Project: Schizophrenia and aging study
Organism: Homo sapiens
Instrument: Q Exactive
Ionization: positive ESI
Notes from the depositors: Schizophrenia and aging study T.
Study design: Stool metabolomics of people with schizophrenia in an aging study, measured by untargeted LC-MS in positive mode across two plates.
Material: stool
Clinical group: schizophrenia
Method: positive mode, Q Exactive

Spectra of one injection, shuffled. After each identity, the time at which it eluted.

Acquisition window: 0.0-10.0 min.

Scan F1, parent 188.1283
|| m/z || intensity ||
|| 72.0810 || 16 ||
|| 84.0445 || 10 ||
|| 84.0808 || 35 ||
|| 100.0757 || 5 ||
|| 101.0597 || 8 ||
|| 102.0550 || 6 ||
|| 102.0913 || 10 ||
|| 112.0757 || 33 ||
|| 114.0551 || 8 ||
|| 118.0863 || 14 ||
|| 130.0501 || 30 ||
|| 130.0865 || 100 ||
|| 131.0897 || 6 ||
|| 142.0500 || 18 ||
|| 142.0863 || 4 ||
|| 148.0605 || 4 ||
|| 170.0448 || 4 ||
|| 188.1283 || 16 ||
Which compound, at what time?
Likely formula C9H17NO3 ([M+H]+, ion C9H18NO3+). Class: Carboxylic acids and derivatives. RT = 0.3 min.
Assigned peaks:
188.1283 C9H18NO3+ precursor
142.0863 C7H12NO2+ loss of C2H6O
130.0865 C6H12NO2+ loss of C3H6O
130.0501 C5H8NO3+ loss of C4H10
118.0863 C5H12NO2+ loss of C4H6O
114.0551 C5H8NO2+ loss of C4H10O
112.0757 C6H10NO+ loss of C3H8O2
102.0913 C5H12NO+ loss of C4H6O2
102.0550 C4H8NO2+ loss of C5H10O
101.0597 C5H9O2+ loss of C4H9NO
100.0757 C5H10NO+ loss of C4H8O2
84.0808 C5H10N+
84.0445 C4H6NO+
72.0810 C4H10N+
Chance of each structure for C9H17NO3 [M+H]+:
CC(=O)CC(C)NC(C)(C)C(=O)O: 0.07
3-methyl-2-(3-oxobutylamino)butanoic acid, CC(=O)CCNC(C(=O)O)C(C)C: 0.05
none of these: 0.88

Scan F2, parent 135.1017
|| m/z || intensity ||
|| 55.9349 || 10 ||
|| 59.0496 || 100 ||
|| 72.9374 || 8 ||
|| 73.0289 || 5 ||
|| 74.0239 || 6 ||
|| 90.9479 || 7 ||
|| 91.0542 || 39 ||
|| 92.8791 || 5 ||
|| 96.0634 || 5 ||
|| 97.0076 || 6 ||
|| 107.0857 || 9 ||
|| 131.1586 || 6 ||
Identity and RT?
Likely formula C6H14O3 ([M+H]+, ion C6H15O3+). Class: Organooxygen compounds. RT = 0.8 min.
Assigned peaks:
73.0289 C3H5O2+ loss of C3H10O
59.0496 C3H7O+ loss of C3H8O2
Chance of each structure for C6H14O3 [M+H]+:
Diglyme, COCCOCCOC: 0.44
poly(propylene glycol) macromolecule, CC(O)COC(C)CO: 0.04
none of these: 0.52

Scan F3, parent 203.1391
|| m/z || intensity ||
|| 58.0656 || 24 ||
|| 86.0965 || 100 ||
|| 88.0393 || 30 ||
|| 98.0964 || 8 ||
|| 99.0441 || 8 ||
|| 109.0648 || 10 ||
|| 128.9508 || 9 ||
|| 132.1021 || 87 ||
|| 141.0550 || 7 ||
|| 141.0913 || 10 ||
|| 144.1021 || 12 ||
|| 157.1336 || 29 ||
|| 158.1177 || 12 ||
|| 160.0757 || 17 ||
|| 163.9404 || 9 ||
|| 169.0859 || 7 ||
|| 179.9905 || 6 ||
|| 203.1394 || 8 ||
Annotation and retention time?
Likely formula C9H18N2O3 ([M+H]+, ion C9H19N2O3+). RT = 0.5 min.
Assigned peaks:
203.1394 C9H19N2O3+ precursor
158.1177 C8H16NO2+ loss of CH3NO
157.1336 C8H17N2O+ loss of CH2O2
144.1021 C7H14NO2+ loss of C2H5NO
141.0913 C8H13O2+ loss of CH6N2O
132.1021 C6H14NO2+ loss of C3H5NO
109.0648 C7H9O+ loss of C2H10N2O2
99.0441 C5H7O2+
98.0964 C6H12N+
88.0393 C3H6NO2+
86.0965 C5H12N+
58.0656 C3H8N+
Chance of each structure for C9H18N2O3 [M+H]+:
Ala-Leu, CC(C)CC(NC(=O)C(C)N)C(=O)O: 0.17
Ala-Ile, CCC(C)C(NC(=O)C(C)N)C(=O)O: 0.06
H-Beta-Ala-Leu-OH, CC(C)CC(NC(=O)CCN)C(=O)O: 0.04
none of these: 0.73

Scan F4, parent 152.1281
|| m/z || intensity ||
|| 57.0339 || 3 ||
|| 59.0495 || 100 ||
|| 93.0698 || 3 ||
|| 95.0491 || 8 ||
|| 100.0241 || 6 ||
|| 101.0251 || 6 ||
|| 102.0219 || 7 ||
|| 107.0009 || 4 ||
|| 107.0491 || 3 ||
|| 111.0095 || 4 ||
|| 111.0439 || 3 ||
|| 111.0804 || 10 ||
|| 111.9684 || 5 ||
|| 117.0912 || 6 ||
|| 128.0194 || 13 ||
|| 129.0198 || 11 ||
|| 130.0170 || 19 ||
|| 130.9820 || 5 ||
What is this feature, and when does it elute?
Likely formula C6H14O3 ([M+NH4]+, ion C6H18NO3+). Class: Organooxygen compounds. RT = 0.6 min.
Assigned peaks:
117.0912 C6H13O2+ loss of H2O + NH3
59.0495 C3H7O+ loss of C3H11NO2
Chance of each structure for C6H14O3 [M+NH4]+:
poly(propylene glycol) macromolecule, CC(O)COC(C)CO: 0.11
1,1'-oxydi-2-propanol, CC(O)COCC(C)O: 0.07
none of these: 0.82

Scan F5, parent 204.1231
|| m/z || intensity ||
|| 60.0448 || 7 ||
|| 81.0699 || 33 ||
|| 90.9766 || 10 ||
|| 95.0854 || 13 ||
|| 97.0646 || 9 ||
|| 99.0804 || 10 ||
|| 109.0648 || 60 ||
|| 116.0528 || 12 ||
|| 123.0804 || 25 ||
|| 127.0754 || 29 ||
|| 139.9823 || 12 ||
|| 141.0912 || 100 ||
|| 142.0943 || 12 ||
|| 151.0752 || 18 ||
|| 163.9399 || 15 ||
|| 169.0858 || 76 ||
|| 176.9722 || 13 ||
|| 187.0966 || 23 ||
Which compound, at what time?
The ion is C9H18NO4+. RT = 0.8 min.
Assigned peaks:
187.0966 C9H15O4+ loss of NH3
169.0858 C9H13O3+ loss of H2O + NH3
151.0752 C9H11O2+ loss of 2 H2O + NH3
141.0912 C8H13O2+ loss of CH5NO2
127.0754 C7H11O2+ loss of C2H7NO2
123.0804 C8H11O+ loss of CH7NO3
109.0648 C7H9O+ loss of C2H9NO3
99.0804 C6H11O+
97.0646 C6H9O+
95.0854 C7H11+
81.0699 C6H9+

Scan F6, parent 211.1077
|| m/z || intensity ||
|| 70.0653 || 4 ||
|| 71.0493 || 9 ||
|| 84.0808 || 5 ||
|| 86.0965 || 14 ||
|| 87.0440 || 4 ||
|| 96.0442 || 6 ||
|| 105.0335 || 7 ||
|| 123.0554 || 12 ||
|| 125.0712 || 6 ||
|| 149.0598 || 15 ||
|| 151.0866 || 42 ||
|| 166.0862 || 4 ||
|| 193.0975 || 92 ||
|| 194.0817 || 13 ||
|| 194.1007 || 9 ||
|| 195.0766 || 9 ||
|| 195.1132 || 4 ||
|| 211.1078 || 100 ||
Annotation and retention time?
The ion is C10H15N2O3+. RT = 0.4 min.
Assigned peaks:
211.1078 C10H15N2O3+ precursor
195.0766 C9H11N2O3+ loss of CH4
194.0817 C10H12NO3+ loss of NH3
193.0975 C10H13N2O2+ loss of H2O
166.0862 C9H12NO2+ loss of CH3NO
151.0866 C8H11N2O+ loss of C2H4O2
149.0598 C9H9O2+ loss of CH6N2O
125.0712 C6H9N2O+ loss of C4H6O2
123.0554 C6H7N2O+ loss of C4H8O2
105.0335 C7H5O+
96.0442 C5H6NO+
86.0965 C5H12N+
84.0808 C5H10N+
71.0493 C4H7O+
70.0653 C4H8N+

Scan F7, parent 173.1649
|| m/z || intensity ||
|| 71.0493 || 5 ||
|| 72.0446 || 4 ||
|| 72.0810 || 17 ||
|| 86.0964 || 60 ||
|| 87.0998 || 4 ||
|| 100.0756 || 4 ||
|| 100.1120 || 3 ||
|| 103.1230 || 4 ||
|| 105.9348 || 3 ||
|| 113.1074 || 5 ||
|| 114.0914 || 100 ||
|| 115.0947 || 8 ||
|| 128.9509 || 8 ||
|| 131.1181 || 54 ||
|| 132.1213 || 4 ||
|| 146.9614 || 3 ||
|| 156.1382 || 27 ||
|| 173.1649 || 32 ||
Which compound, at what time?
Likely formula C9H20N2O ([M+H]+, ion C9H21N2O+). Class: Carboximidic acids and derivatives. RT = 0.5 min.
Assigned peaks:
173.1649 C9H21N2O+ precursor
156.1382 C9H18NO+ loss of NH3
131.1181 C6H15N2O+ loss of C3H6
114.0914 C6H12NO+ loss of C3H9N
113.1074 C6H13N2+ loss of C3H8O
103.1230 C5H15N2+ loss of C4H6O
100.0756 C5H10NO+ loss of C4H11N
86.0964 C5H12N+ loss of C4H9NO
72.0810 C4H10N+
72.0446 C3H6NO+
71.0493 C4H7O+
Chance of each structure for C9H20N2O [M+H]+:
N-(5-aminopentyl)butanamide, CCCC(=O)NCCCCCN (in silico): 0.10
N-(5-aminopentyl)-2-methylpropanamide, CC(C)C(=O)NCCCCCN: 0.09
none of these: 0.81

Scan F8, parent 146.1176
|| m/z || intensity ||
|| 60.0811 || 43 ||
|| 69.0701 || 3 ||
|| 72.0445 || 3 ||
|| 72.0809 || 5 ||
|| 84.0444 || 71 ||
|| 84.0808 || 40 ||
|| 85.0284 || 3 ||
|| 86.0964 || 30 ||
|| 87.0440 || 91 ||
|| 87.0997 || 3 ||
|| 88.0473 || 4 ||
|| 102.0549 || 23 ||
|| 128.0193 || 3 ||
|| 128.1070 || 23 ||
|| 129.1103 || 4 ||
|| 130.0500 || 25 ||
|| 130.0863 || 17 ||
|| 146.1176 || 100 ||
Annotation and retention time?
The ion is C7H16NO2+. RT = 0.2 min.
Assigned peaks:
146.1176 C7H16NO2+ precursor
130.0863 C6H12NO2+ loss of CH4
128.1070 C7H14NO+ loss of H2O
102.0549 C4H8NO2+ loss of C3H8
87.0440 C4H7O2+ loss of C3H9N
86.0964 C5H12N+ loss of C2H4O2
84.0808 C5H10N+ loss of C2H6O2
84.0444 C4H6NO+ loss of C3H10O
72.0809 C4H10N+ loss of C3H6O2
60.0811 C3H10N+ loss of C4H6O2

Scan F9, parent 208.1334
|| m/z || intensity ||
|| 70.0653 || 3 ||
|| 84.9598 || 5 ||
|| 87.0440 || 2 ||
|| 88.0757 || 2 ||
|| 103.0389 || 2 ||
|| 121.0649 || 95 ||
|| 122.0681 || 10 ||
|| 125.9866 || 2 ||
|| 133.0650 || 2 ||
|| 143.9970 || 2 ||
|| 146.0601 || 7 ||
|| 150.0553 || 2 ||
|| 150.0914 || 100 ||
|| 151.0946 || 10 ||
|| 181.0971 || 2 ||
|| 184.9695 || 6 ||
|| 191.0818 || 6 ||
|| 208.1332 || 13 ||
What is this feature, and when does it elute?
The ion is C12H18NO2+. RT = 0.5 min.
Assigned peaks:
208.1332 C12H18NO2+ precursor
150.0914 C9H12NO+ loss of C3H6O
146.0601 C9H8NO+ loss of C3H10O
121.0649 C8H9O+ loss of C4H9NO

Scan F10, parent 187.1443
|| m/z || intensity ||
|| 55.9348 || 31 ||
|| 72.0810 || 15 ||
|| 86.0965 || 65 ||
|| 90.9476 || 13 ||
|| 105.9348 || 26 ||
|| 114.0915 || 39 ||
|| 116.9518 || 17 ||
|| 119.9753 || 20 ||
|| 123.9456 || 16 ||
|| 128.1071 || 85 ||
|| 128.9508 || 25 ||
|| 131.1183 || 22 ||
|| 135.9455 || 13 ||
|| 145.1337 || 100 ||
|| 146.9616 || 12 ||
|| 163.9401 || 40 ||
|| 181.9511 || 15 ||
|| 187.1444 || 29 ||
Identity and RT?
C9H18N2O2, seen as [M+H]+; assigned to N-(5-acetamidopentyl)acetamide, CC(=O)NCCCCCNC(C)=O. Class: Carboxylic acids and derivatives. RT = 0.7 min.
Assigned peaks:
187.1444 C9H19N2O2+ precursor
145.1337 C7H17N2O+ loss of C2H2O
131.1183 C6H15N2O+ loss of C3H4O
128.1071 C7H14NO+ loss of C2H5NO
114.0915 C6H12NO+ loss of C3H7NO
86.0965 C5H12N+
72.0810 C4H10N+
Chance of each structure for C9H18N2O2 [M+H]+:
N-(5-acetamidopentyl)acetamide, CC(=O)NCCCCCNC(C)=O: 0.92
none of these: 0.08

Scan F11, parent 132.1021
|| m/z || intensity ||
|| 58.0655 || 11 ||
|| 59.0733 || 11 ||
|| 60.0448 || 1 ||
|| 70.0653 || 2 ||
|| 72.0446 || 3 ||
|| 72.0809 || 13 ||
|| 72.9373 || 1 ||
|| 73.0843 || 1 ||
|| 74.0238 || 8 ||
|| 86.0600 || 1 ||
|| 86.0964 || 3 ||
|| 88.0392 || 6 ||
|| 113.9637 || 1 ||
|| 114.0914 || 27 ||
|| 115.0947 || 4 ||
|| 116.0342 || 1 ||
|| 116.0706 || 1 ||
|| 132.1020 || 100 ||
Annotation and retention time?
Likely formula C6H13NO2 ([M+H]+, ion C6H14NO2+). RT = 0.3 min.
Assigned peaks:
132.1020 C6H14NO2+ precursor
114.0914 C6H12NO+ loss of H2O
88.0392 C3H6NO2+ loss of C3H8
86.0964 C5H12N+ loss of CH2O2
74.0238 C2H4NO2+ loss of C4H10
72.0809 C4H10N+ loss of C2H4O2
72.0446 C3H6NO+ loss of C3H8O
70.0653 C4H8N+ loss of C2H6O2
58.0655 C3H8N+ loss of C3H6O2

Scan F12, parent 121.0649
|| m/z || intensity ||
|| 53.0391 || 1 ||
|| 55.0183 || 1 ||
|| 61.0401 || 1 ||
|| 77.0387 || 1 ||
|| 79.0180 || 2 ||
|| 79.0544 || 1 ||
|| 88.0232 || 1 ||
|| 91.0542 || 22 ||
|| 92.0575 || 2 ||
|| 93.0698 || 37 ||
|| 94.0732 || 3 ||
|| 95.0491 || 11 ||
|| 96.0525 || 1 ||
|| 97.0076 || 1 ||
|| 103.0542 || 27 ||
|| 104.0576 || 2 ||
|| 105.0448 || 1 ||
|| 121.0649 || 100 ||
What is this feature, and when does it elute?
The ion is C8H9O+. RT = 0.4 min.
Assigned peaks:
121.0649 C8H9O+ precursor
103.0542 C8H7+ loss of H2O
95.0491 C6H7O+ loss of C2H2
93.0698 C7H9+ loss of CO
91.0542 C7H7+ loss of CH2O
79.0180 C5H3O+ loss of C3H6

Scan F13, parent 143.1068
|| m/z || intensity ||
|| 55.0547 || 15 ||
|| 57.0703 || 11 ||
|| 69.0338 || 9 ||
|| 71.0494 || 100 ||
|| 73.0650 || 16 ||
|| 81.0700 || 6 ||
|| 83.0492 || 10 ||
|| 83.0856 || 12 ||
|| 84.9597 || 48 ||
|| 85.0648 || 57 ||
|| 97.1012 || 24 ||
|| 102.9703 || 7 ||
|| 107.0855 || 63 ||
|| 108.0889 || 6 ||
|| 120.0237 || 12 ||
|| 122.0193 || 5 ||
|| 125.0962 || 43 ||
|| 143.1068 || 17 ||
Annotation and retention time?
Likely formula C8H14O2 ([M+H]+, ion C8H15O2+). RT = 0.9 min.
Assigned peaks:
143.1068 C8H15O2+ precursor
125.0962 C8H13O+ loss of H2O
107.0855 C8H11+ loss of 2 H2O
97.1012 C7H13+ loss of CH2O2
85.0648 C5H9O+ loss of C3H6O
83.0856 C6H11+ loss of C2H4O2
83.0492 C5H7O+ loss of C3H8O
81.0700 C6H9+ loss of C2H6O2
73.0650 C4H9O+ loss of C4H6O
71.0494 C4H7O+ loss of C4H8O
69.0338 C4H5O+ loss of C4H10O
57.0703 C4H9+ loss of C4H6O2
55.0547 C4H7+ loss of C4H8O2

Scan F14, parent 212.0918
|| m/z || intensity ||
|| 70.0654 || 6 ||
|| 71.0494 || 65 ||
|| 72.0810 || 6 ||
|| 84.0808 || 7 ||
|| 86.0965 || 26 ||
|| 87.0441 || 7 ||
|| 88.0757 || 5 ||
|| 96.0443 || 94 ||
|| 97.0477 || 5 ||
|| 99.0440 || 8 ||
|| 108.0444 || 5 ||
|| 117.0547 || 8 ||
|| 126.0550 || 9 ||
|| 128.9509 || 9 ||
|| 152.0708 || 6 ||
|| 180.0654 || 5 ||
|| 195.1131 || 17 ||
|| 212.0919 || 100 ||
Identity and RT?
Likely formula C10H13NO4 ([M+H]+, ion C10H14NO4+). RT = 0.3 min.
Assigned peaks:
212.0919 C10H14NO4+ precursor
180.0654 C9H10NO3+ loss of CH4O
152.0708 C8H10NO2+ loss of C2H4O2
126.0550 C6H8NO2+ loss of C4H6O2
117.0547 C5H9O3+ loss of C5H5NO
108.0444 C6H6NO+
99.0440 C5H7O2+
96.0443 C5H6NO+
88.0757 C4H10NO+
87.0441 C4H7O2+
84.0808 C5H10N+
72.0810 C4H10N+
71.0494 C4H7O+
70.0654 C4H8N+

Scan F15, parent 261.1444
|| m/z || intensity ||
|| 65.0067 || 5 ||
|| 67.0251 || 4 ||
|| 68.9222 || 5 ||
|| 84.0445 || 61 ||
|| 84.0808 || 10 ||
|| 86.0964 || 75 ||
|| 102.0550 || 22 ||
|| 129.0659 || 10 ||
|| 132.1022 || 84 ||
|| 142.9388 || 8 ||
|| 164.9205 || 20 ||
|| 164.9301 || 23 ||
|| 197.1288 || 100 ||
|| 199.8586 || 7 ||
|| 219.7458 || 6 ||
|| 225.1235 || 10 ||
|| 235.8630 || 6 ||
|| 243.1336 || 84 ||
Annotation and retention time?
Likely formula C11H20N2O5 ([M+H]+, ion C11H21N2O5+). Class: Carboxylic acids and derivatives. RT = 0.7 min.
Assigned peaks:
243.1336 C11H19N2O4+ loss of H2O
225.1235 C11H17N2O3+ loss of 2 H2O
197.1288 C10H17N2O2+ loss of CH2O2 + H2O
132.1022 C6H14NO2+
129.0659 C5H9N2O2+
102.0550 C4H8NO2+
86.0964 C5H12N+
84.0808 C5H10N+
84.0445 C4H6NO+
Chance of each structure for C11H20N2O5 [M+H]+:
Glu-Leu, CC(C)CC(NC(=O)C(N)CCC(=O)O)C(=O)O: 0.50
glutamylisoleucine, CCC(C)C(NC(=O)C(N)CCC(=O)O)C(=O)O: 0.04
none of these: 0.46

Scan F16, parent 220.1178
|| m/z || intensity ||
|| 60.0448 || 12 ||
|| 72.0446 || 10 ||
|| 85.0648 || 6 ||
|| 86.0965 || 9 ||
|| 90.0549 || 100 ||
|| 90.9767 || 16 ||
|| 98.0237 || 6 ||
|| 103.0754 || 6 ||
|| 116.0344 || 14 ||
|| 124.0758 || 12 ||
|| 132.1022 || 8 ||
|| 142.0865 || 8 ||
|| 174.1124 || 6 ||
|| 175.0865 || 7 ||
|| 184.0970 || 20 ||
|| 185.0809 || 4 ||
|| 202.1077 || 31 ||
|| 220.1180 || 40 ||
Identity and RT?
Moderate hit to pantothenic acid, CC(C)(CO)C(O)C(=O)NCCC(=O)O; C9H17NO5 as [M+H]+. The formula is firmer than the structure. RT = 0.6 min.
Assigned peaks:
220.1180 C9H18NO5+ precursor
202.1077 C9H16NO4+ loss of H2O
184.0970 C9H14NO3+ loss of 2 H2O
174.1124 C8H16NO3+ loss of CH2O2
142.0865 C7H12NO2+ loss of C2H6O3
124.0758 C7H10NO+ loss of C2H8O4
116.0344 C4H6NO3+
103.0754 C5H11O2+
98.0237 C4H4NO2+
90.0549 C3H8NO2+
86.0965 C5H12N+
85.0648 C5H9O+
72.0446 C3H6NO+

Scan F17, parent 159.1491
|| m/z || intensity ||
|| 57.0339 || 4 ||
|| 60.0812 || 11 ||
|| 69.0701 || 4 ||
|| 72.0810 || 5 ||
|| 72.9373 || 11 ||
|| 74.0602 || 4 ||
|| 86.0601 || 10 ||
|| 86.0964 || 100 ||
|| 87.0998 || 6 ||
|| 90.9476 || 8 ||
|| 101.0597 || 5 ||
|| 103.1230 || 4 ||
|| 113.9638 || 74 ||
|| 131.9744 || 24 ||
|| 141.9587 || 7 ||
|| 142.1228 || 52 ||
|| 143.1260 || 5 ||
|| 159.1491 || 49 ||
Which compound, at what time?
C8H18N2O, seen as [M+H]+; assigned to C3:0 Cadaverine, CCC(=O)NCCCCCN. Class: Carboxylic acids and derivatives. RT = 0.3 min.
Assigned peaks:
159.1491 C8H19N2O+ precursor
142.1228 C8H16NO+ loss of NH3
103.1230 C5H15N2+ loss of C3H4O
86.0964 C5H12N+ loss of C3H7NO
86.0601 C4H8NO+ loss of C4H11N
72.0810 C4H10N+ loss of C4H9NO
60.0812 C3H10N+ loss of C5H9NO
57.0339 C3H5O+
Chance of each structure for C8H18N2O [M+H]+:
C3:0 Cadaverine, CCC(=O)NCCCCCN: 0.91
none of these: 0.09

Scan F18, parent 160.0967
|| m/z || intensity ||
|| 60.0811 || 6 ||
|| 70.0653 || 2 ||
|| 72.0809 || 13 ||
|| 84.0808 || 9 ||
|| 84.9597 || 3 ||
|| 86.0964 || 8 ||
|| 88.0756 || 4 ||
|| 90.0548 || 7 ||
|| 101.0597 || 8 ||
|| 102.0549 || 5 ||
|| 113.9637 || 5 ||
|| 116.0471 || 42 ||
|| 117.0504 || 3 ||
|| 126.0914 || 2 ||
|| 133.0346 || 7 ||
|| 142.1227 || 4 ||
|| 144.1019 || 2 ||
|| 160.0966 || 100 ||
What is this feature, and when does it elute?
The ion is C7H14NO3+. RT = 0.2 min.
Assigned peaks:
160.0966 C7H14NO3+ precursor
102.0549 C4H8NO2+ loss of C3H6O
101.0597 C5H9O2+ loss of C2H5NO
90.0548 C3H8NO2+ loss of C4H6O
88.0756 C4H10NO+ loss of C3H4O2
86.0964 C5H12N+ loss of C2H2O3
84.0808 C5H10N+ loss of C2H4O3
72.0809 C4H10N+ loss of C3H4O3
70.0653 C4H8N+ loss of C3H6O3
60.0811 C3H10N+

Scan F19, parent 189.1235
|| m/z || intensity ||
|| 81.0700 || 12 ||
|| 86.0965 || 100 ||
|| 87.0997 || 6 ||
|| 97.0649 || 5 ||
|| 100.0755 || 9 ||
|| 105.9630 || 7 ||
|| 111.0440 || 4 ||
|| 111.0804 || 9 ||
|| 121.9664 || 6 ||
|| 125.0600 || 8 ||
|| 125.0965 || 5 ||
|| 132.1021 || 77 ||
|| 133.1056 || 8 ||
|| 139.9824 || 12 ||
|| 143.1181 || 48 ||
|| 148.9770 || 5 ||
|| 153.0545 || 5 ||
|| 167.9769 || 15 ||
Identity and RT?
Likely formula C8H16N2O3 ([M+H]+, ion C8H17N2O3+). Class: Carboxylic acids and derivatives. RT = 0.6 min.
Assigned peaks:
143.1181 C7H15N2O+ loss of CH2O2
132.1021 C6H14NO2+ loss of C2H3NO
125.0600 C7H9O2+ loss of CH8N2O
111.0804 C7H11O+ loss of CH6N2O2
111.0440 C6H7O2+ loss of C2H10N2O
100.0755 C5H10NO+ loss of C3H7NO2
97.0649 C6H9O+ loss of C2H8N2O2
86.0965 C5H12N+
81.0700 C6H9+
Chance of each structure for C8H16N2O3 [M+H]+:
Gly-Leu, CC(C)CC(NC(=O)CN)C(=O)O: 0.35
Gly-Ile, CCC(C)C(NC(=O)CN)C(=O)O: 0.08
none of these: 0.57

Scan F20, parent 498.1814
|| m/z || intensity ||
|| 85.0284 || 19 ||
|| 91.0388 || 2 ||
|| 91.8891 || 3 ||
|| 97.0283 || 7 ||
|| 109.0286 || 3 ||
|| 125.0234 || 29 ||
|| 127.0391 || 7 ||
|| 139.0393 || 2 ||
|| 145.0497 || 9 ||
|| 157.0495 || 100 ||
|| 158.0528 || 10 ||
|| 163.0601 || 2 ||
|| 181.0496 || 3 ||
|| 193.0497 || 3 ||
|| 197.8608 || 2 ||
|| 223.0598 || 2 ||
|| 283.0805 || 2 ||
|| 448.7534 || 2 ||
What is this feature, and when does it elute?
Likely formula C19H28O14 ([M+NH4]+, ion C19H32NO14+). RT = 0.4 min.
Assigned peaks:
157.0495 C7H9O4+
145.0497 C6H9O4+
127.0391 C6H7O3+
125.0234 C6H5O3+
97.0283 C5H5O2+
85.0284 C4H5O2+
Chance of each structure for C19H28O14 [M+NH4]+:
COc1cc(OC2OC(COC3OC(CO)C(O)C(O)C3O)C(O)C(O)C2O)cc(O)c1O (in silico): 0.09
COc1c(O)cc(OC2OC(COC3OC(CO)C(O)C(O)C3O)C(O)C(O)C2O)cc1O (in silico): 0.04
none of these: 0.87

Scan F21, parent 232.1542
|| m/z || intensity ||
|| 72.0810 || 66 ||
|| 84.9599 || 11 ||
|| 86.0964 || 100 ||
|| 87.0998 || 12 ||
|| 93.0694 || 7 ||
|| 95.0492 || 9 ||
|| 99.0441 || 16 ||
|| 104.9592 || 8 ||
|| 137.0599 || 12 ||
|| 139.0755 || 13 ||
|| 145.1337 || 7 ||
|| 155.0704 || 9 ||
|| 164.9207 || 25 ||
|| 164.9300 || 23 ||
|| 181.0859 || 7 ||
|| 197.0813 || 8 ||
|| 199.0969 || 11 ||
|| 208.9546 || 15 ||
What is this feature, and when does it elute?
The ion is C11H22NO4+. Class: Carboxylic acids and derivatives. RT = 0.9 min.
Assigned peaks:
155.0704 C8H11O3+ loss of C3H11NO
139.0755 C8H11O2+ loss of C3H11NO2
137.0599 C8H9O2+ loss of C3H13NO2
99.0441 C5H7O2+
95.0492 C6H7O+
93.0694 C7H9+
86.0964 C5H12N+
72.0810 C4H10N+

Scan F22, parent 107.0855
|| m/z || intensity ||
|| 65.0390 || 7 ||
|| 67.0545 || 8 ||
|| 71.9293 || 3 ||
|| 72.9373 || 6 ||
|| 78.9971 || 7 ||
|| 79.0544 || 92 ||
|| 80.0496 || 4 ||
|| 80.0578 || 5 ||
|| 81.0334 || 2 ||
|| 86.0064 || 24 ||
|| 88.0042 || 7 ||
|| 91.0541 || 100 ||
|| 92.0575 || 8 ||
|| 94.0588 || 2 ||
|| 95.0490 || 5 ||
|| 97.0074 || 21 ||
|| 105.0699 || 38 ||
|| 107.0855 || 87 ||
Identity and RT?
The ion is C8H11+. RT = 0.9 min.
Assigned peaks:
107.0855 C8H11+ precursor
91.0541 C7H7+ loss of CH4
79.0544 C6H7+ loss of C2H4
67.0545 C5H7+ loss of C3H4
65.0390 C5H5+ loss of C3H6

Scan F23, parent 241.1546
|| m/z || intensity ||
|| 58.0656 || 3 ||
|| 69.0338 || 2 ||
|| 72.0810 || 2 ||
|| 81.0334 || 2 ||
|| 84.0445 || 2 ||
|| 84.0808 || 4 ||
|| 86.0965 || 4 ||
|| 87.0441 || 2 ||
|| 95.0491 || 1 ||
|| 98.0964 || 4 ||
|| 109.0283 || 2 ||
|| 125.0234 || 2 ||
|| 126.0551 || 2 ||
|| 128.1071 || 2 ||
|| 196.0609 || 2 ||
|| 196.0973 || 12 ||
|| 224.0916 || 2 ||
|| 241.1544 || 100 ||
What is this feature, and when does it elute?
The ion is C12H21N2O3+. RT = 0.4 min.
Assigned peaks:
241.1544 C12H21N2O3+ precursor
196.0973 C10H14NO3+ loss of C2H7N
128.1071 C7H14NO+
126.0551 C6H8NO2+
125.0234 C6H5O3+
109.0283 C6H5O2+
98.0964 C6H12N+
95.0491 C6H7O+
87.0441 C4H7O2+
86.0965 C5H12N+
84.0808 C5H10N+
84.0445 C4H6NO+
81.0334 C5H5O+
72.0810 C4H10N+
69.0338 C4H5O+
58.0656 C3H8N+

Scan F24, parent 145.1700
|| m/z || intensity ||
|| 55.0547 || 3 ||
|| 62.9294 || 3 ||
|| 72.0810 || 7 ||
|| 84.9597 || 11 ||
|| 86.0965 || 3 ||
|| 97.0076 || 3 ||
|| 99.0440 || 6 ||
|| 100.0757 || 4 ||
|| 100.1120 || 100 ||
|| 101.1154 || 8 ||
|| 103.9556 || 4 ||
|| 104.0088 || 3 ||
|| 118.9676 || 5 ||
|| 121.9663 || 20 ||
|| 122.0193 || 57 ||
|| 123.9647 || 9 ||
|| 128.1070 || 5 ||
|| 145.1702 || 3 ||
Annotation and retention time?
Likely formula C8H20N2 ([M+H]+, ion C8H21N2+). Class: Organonitrogen compounds. RT = 0.1 min.
Assigned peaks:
145.1702 C8H21N2+ precursor
100.1120 C6H14N+ loss of C2H7N
72.0810 C4H10N+ loss of C4H11N

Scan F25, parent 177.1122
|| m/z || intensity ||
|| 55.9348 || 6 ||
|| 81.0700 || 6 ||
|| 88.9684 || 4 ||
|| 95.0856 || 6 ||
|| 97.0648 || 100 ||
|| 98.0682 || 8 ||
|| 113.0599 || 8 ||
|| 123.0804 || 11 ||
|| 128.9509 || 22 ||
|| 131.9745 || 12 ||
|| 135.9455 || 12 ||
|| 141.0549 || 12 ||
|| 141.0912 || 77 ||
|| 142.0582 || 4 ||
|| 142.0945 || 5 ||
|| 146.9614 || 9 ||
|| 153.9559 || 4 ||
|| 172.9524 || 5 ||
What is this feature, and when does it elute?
Likely formula C8H16O4 ([M+H]+, ion C8H17O4+). RT = 0.7 min.
Assigned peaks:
141.0912 C8H13O2+ loss of 2 H2O
123.0804 C8H11O+ loss of 3 H2O
113.0599 C6H9O2+ loss of C2H8O2
97.0648 C6H9O+ loss of C2H8O3
95.0856 C7H11+ loss of CH6O4
81.0700 C6H9+ loss of C2H8O4

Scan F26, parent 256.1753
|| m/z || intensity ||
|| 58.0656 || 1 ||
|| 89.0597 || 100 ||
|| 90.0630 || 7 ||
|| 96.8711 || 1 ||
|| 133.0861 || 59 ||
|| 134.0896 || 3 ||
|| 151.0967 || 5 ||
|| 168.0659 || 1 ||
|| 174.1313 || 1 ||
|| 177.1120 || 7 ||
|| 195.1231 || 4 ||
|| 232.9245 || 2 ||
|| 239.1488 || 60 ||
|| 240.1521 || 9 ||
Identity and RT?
C10H22O6, seen as [M+NH4]+; assigned to pentaethylene glycol, OCCOCCOCCOCCOCCO. RT = 0.9 min.
Assigned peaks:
239.1488 C10H23O6+ loss of NH3
177.1120 C8H17O4+ loss of C2H9NO2
151.0967 C6H15O4+
133.0861 C6H13O3+
89.0597 C4H9O2+
Chance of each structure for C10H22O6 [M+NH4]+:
pentaethylene glycol, OCCOCCOCCOCCOCCO: 0.91
none of these: 0.09

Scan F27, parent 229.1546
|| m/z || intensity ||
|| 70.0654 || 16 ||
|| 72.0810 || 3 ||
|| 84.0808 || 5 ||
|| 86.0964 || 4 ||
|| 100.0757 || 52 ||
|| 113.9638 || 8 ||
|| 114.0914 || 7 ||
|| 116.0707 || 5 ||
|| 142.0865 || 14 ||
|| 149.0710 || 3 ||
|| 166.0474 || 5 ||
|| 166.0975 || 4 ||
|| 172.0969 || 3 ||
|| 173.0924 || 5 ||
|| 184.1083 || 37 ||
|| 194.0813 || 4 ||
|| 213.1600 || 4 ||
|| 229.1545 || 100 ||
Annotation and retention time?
The ion is C11H21N2O3+. RT = 0.3 min.
Assigned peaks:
229.1545 C11H21N2O3+ precursor
173.0924 C7H13N2O3+ loss of C4H8
172.0969 C8H14NO3+ loss of C3H7N
149.0710 C8H9N2O+ loss of C3H12O2
142.0865 C7H12NO2+ loss of C4H9NO
116.0707 C5H10NO2+
114.0914 C6H12NO+
100.0757 C5H10NO+
86.0964 C5H12N+
84.0808 C5H10N+
72.0810 C4H10N+
70.0654 C4H8N+

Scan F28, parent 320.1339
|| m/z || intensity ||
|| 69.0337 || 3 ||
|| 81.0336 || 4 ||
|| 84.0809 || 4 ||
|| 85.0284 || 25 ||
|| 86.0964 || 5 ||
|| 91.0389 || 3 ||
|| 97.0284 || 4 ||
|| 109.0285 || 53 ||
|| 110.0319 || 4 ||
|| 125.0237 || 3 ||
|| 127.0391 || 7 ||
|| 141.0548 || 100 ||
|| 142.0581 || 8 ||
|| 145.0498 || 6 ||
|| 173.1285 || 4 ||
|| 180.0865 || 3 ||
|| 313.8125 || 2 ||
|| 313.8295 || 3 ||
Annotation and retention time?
Likely formula C13H18O8 ([M+NH4]+, ion C13H22NO8+). Class: Organooxygen compounds. RT = 0.5 min.
Assigned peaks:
145.0498 C6H9O4+
141.0548 C7H9O3+
127.0391 C6H7O3+
109.0285 C6H5O2+
97.0284 C5H5O2+
85.0284 C4H5O2+
81.0336 C5H5O+
Chance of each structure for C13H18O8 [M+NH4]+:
Methoxybenzenediol + O-Hex, COc1cc(O)ccc1OC1OC(CO)C(O)C(O)C1O: 0.26
COc1cc(O)cc(OC2OC(CO)C(O)C(O)C2O)c1: 0.13
Tachioside, COc1cc(OC2OC(CO)C(O)C(O)C2O)ccc1O: 0.12
COc1ccc(O)c(OC2OC(CO)C(O)C(O)C2O)c1: 0.07
COc1c(O)cccc1OC1OC(CO)C(O)C(O)C1O: 0.06
none of these: 0.36
